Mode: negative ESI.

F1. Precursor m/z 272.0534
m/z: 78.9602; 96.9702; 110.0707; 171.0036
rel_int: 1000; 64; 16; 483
assignment: O3P-; H2O4P-; -; -
Result: Likely formula C7H16NO8P ([M-H]-, ion C7H15NO8P-). RT 6.9 min.

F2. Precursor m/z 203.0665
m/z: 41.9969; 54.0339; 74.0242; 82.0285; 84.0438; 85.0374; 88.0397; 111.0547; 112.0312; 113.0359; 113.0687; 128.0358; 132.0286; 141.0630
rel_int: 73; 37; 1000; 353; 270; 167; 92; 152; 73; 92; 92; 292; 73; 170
assignment: CNO-; -; C2H4NO2-; C4H4NO-; C4H6NO-; -; C3H6NO2-; C5H7N2O- loss of C2H4O4; -; C4H5N2O2- loss of C3H6O3; -; C5H6NO3- loss of C2H5NO2; C4H6NO4- loss of C3H5NO; -
Result: Composition C7H11N2O5-; not identified further. RT 7.1 min.

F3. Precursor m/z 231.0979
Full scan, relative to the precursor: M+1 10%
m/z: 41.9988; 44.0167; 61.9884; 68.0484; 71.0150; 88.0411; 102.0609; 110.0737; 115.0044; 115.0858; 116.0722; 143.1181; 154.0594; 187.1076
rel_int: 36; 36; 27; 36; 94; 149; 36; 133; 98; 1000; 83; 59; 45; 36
assignment: -; -; -; -; C3H3O2-; C3H6NO2-; -; -; C4H3O4-; C5H11N2O-; C5H10NO2-; C7H15N2O- loss of C2O4; -; -
Result: Likely formula C9H16N2O5 ([M-H]-, ion C9H15N2O5-). RT 6.9 min.
Candidates for C9H16N2O5 [M-H]-, with the chance of each: 0.35 H-val-asp-oh, CC(C)C(N)C(=O)NC(CC(=O)O)C(=O)O; 0.65 something else

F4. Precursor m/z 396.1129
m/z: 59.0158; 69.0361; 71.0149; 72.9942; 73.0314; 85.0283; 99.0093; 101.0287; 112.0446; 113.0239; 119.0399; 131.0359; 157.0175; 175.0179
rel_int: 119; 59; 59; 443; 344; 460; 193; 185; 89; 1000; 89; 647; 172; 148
assignment: -; -; C3H3O2-; C2HO3-; -; C4H5O2-; C4H3O3-; -; -; C5H5O3-; -; C5H7O4-; -; -
Result: Likely formula C14H23NO12 ([M-H]-, ion C14H22NO12-). RT 7.0 min.

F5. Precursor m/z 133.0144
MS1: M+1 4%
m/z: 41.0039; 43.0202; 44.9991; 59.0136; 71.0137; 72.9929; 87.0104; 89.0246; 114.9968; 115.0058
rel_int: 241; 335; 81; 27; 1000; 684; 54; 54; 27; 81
assignment: C2HO- loss of C2H4O4; C2H3O- loss of C2H2O4; CHO2- loss of C3H4O3; C2H3O2- acetate or sugar cross-ring ion; C3H3O2- loss of CH2O3; C2HO3- loss of C2H4O2; -; C3H5O3- loss of CO2; -; -
Result: C4H6O5, seen as [M-H]-. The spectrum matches Malic acid, O=C(O)CC(O)C(=O)O (MSI level 2). RT 7.1 min.

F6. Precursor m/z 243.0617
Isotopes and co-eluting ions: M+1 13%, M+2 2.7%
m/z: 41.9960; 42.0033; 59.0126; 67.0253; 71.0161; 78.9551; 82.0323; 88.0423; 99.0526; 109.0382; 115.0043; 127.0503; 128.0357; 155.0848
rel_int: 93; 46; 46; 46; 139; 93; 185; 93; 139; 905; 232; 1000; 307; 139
assignment: -; -; C2H3O2-; -; -; -; -; -; -; -; C4H3O4-; C5H7N2O2-; C5H6NO3-; -
Result: Composition C9H11N2O6-; not identified further. RT 6.8 min.

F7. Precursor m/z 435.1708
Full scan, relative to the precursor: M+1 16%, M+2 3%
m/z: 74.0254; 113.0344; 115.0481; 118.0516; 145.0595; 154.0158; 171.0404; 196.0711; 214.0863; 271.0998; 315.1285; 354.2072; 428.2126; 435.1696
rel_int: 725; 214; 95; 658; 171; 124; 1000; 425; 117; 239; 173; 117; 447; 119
assignment: C2H4NO2-; C4H5N2O2-; -; C4H8NO3-; -; -; C6H7N2O4-; C8H10N3O3-; C13H12NO2-; -; -; -; -; C16H27N4O10- (precursor)
Result: Likely formula C16H28N4O10 ([M-H]-, ion C16H27N4O10-). RT 6.9 min.
Candidates for C16H28N4O10 [M-H]-, with the chance of each: 0.11 CC(=O)NC1C(NC(=O)CC(N)C(=O)NC(C(=O)O)C(C)O)OC(CO)C(O)C1O (in silico); 0.89 something else

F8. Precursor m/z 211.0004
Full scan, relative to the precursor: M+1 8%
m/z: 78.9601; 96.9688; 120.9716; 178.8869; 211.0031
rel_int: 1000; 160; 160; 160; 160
assignment: O3P-; H2O4P-; -; -; -
Result: Likely formula C5H9O7P ([M-H]-, ion C5H8O7P-). RT 7.2 min.
Candidates for C5H9O7P [M-H]-, with the chance of each: 0.23 O=P1(O)OC2OCC(O)C(O)C2O1; 0.16 O=P1(O)OC2OC(CO)C(O)C2O1; 0.61 something else

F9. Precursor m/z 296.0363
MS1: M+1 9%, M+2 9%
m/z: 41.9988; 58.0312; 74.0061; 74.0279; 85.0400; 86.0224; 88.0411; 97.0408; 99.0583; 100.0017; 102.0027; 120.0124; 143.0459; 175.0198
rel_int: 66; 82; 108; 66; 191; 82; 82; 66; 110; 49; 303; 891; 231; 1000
assignment: -; -; C2H4NS-; -; C3H5N2O-; -; -; C4H5N2O-; -; -; C3H4NOS-; C3H6NO2S-; C5H7N2O3-; -
Result: Level 3: C8H15N3O5S2 | [M-H]- | Cystinylglycine or isomer | NC(CSSCC(N)C(=O)NCC(=O)O)C(=O)O. RT 7.2 min.

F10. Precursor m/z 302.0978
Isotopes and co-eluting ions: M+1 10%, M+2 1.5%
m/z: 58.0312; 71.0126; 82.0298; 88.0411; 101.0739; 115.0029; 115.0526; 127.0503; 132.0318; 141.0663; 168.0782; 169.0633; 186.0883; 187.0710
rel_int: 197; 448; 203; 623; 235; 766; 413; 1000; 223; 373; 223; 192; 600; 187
assignment: -; C3H3O2-; C4H4NO-; C3H6NO2-; -; C4H3O4-; -; C5H7N2O2-; -; C6H9N2O2-; C7H10N3O2-; -; C7H12N3O3-; C7H11N2O4-
Result: Likely formula C11H17N3O7 ([M-H]-, ion C11H16N3O7-). RT 6.9 min.
Candidates for C11H17N3O7 [M-H]-, with the chance of each: 0.21 CC(=O)NC(CCC(N)=O)C(=O)NC(CC(=O)O)C(=O)O (in silico); 0.79 something else

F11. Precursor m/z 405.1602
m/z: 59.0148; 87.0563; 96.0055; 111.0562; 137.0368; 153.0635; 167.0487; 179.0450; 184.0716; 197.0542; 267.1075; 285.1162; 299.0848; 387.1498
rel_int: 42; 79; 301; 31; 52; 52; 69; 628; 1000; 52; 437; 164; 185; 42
assignment: C2H3O2-; C3H7N2O-; -; -; -; -; C12H7O-; C8H7N2O3-; C7H10N3O3-; -; -; C10H21O9-; -; C15H23N4O8- loss of H2O
Result: Likely formula C15H26N4O9 ([M-H]-, ion C15H25N4O9-). RT 7.2 min.
Candidates for C15H26N4O9 [M-H]-, with the chance of each: 0.19 CC(=O)NC1C(NC(=O)CC(NC(=O)C(C)N)C(=O)O)OC(CO)C(O)C1O (in silico); 0.81 something else

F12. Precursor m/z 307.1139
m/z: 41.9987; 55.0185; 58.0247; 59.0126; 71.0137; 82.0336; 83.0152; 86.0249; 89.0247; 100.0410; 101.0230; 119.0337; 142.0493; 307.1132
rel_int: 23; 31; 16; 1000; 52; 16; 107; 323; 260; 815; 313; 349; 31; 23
assignment: -; -; -; C2H3O2-; C3H3O2-; -; -; C3H4NO2-; C3H5O3-; C4H6NO2-; C4H5O3-; C4H7O4-; -; C11H19N2O8- (precursor)
Result: Likely formula C11H20N2O8 ([M-H]-, ion C11H19N2O8-). RT 7.0 min.
Candidates for C11H20N2O8 [M-H]-, with the chance of each: 0.25 Tn Antigen, CC(=O)NC1C(OCC(N)C(=O)O)OC(CO)C(O)C1O; 0.75 something else

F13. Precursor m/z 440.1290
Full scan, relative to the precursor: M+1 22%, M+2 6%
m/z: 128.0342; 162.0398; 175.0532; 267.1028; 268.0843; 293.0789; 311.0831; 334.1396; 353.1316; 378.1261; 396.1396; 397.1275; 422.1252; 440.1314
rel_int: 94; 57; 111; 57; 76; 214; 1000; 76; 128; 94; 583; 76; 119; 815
assignment: C5H6NO3-; C5H8NO5-; -; -; -; -; -; C17H16N7O-; -; -; C18H18N7O4- loss of CO2; C18H17N6O5- loss of HNCO; -; C19H18N7O6- (precursor)
Result: Composition C19H18N7O6-; not identified further. RT 7.2 min.

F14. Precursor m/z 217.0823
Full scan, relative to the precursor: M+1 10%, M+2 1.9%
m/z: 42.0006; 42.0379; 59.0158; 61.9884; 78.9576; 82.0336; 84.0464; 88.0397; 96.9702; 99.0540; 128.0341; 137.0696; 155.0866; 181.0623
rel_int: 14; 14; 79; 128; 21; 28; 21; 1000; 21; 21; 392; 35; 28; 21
assignment: -; -; -; -; -; -; C4H6NO-; C3H6NO2-; -; -; C5H6NO3- loss of C3H7NO2; -; -; C8H9N2O3- loss of 2 H2O
Result: Level 3: related to the [M-H]- ion of Glu-Gln, NC(=O)CCC(NC(=O)C(N)CCC(=O)O)C(=O)O, with -C2H3NO (-57.0215 Da). Ion C8H13N2O5-, neutral C8H14N2O5. Likely change: a glycine residue removed. The formula is firmer than the structure. RT 6.9 min.

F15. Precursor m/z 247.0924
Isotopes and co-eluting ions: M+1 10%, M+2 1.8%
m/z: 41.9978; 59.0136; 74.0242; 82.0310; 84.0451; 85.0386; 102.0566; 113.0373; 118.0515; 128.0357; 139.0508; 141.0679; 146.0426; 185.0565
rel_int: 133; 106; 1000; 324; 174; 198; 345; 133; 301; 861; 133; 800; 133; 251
assignment: -; -; C2H4NO2-; C4H4NO-; C4H6NO-; -; C4H8NO2-; -; C4H8NO3-; C5H6NO3-; -; C6H9N2O2-; -; C7H9N2O4- loss of C2H6O2
Result: [M-H]- of C9H16N2O6. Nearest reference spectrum Glu-Thr, CC(O)C(N=C(O)C(N)CCC(=O)O)C(=O)O; the fit is partial, so an isomer is as likely. RT 7.0 min.

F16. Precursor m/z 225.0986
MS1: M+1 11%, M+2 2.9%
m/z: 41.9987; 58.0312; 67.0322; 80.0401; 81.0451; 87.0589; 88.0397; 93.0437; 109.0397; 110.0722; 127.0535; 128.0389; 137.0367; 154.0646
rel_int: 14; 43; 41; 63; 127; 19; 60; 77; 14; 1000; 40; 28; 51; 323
assignment: -; -; -; -; C4H5N2-; -; C3H6NO2-; -; -; C5H8N3-; -; -; -; -
Result: Composition C9H13N4O3-; not identified further. RT 6.9 min.

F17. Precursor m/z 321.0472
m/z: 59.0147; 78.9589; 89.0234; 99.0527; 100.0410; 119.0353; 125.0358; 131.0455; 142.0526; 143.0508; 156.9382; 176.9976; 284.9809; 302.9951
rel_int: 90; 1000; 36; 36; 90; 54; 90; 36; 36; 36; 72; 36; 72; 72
assignment: C2H3O2-; O3P-; -; -; C4H6NO2-; C4H7O4-; -; -; -; -; -; -; -; -
Result: Likely formula C10H15N2O8P ([M-H]-, ion C10H14N2O8P-). RT 7.2 min.
Candidates for C10H15N2O8P [M-H]-, with the chance of each: 0.20 Thymidine 5'-monophosphate, Cc1cn(C2CC(O)C(COP(=O)(O)O)O2)c(=O)nc1O; 0.80 something else

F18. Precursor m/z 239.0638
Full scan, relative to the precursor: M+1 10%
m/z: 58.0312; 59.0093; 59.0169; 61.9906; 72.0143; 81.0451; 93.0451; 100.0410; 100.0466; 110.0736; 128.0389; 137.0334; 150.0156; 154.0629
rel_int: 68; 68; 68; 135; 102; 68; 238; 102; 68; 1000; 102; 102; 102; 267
assignment: -; -; -; -; -; C4H5N2-; C5H5N2-; C4H6NO2-; -; -; -; C4H6N2NaO2-; C5H5NNaO3- loss of C3H7NO2; -
Result: Composition C8H12N2NaO5-; not identified further. This ion alone may not settle the call. RT 6.9 min.

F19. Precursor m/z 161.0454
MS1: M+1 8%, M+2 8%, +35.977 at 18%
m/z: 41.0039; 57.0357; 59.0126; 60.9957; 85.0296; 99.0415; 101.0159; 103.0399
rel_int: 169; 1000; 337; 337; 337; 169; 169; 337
assignment: C2HO-; C3H5O-; C2H3O2-; -; C4H5O2- loss of C2H4O3; -; -; C4H7O3- loss of C2H2O2
Result: Likely formula C6H10O5 ([M-H]-, ion C6H9O5-). RT 6.8 min.
Candidates for C6H10O5 [M-H]-, with the chance of each: 0.23 Meglutol, CC(O)(CC(=O)O)CC(=O)O; 0.05 3-hydroxy-4-methoxy-3-methyl-4-oxobutanoic acid, COC(=O)C(C)(O)CC(=O)O; 0.72 something else

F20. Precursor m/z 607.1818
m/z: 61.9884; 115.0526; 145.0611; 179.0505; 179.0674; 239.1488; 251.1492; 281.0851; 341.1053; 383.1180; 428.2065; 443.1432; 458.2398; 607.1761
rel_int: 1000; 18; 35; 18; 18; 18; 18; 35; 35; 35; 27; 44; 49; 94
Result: No annotation. RT 7.0 min.

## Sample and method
Sample origin: Homo sapiens
Acquired on: ABI Sciex 6600 TripleTOF
Preparation in this study: Cells washed with PBS, extracted with cold methanol/acetonitrile (1:1), dried, redissolved in acetonitrile/water; HILIC (BEH Amide) with ammonium acetate/hydroxide and acetonitrile gradient; AB Sciex 6600 TripleTOF, positive and negative modes.
Material: Cultured cells
Genotype: circLARP2 knockout
Strain: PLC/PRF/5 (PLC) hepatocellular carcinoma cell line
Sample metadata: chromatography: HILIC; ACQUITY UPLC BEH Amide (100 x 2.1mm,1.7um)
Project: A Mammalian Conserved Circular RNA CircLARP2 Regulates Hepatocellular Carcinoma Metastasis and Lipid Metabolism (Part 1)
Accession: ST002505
